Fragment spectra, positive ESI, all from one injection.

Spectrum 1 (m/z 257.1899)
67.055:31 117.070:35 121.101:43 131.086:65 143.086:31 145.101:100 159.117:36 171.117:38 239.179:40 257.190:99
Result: The ion is C18H25O+. Energy setting: 27.5.
Peak assignments: 67.055: C5H7+; 117.070: C9H9+; 121.101: C9H13+; 131.086: C10H11+; 143.086: C11H11+; 145.101: C11H13+; 159.117: C12H15+ loss of C6H10O; 171.117: C13H15+ loss of C5H10O; 239.179: C18H23+ loss of H2O; 257.190: C18H25O+ (precursor)

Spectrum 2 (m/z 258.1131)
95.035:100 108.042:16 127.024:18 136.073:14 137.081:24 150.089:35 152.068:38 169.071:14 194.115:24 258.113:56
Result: Not annotated. Energy setting: 27.5.

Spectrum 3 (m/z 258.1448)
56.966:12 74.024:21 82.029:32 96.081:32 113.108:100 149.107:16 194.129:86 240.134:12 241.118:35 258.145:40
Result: Likely formula C11H19N3O4 ([M+H]+, ion C11H20N3O4+). Class: Carboxylic acids and derivatives. Energy setting: 27.5.
Peak assignments: 74.024: C2H4NO2+; 82.029: C4H4NO+; 96.081: C6H10N+; 113.108: C6H13N2+; 149.107: C9H13N2+; 194.129: C10H16N3O+ loss of CH2O2 + H2O; 240.134: C11H18N3O3+ loss of H2O; 241.118: C11H17N2O4+ loss of NH3; 258.145: C11H20N3O4+ (precursor)

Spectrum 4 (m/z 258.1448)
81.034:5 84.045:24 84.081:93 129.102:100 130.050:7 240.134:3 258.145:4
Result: The ion is C11H20N3O4+. Class: Carboxylic acids and derivatives. Energy setting: 27.5.
Peak assignments: 81.034: C5H5O+; 84.045: C4H6NO+; 84.081: C5H10N+; 129.102: C6H13N2O+; 130.050: C5H8NO3+; 258.145: C11H20N3O4+ (precursor)
Candidates for C11H21N3O5 [M+H-H2O]+, with the chance of each: gamma-Glutamyllysine, NCCCCC(NC(=O)CCC(N)C(=O)O)C(=O)O: 13%; not listed: 87%

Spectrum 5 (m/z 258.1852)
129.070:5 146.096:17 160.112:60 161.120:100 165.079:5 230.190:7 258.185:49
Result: The ion is C17H24NO+. Energy setting: 27.5.
Peak assignments: 129.070: C10H9+; 146.096: C10H12N+; 160.112: C11H14N+ loss of C6H10O; 161.120: C11H15N+•; 230.190: C16H24N+ loss of CO; 258.185: C17H24NO+ (precursor)

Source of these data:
Species named by the depositors: Hemerocallis fulva
Acquired on: Q Exactive
Dataset: Reference metabolome of Hemerocallis fulva, several tissues, redundant spectra removed
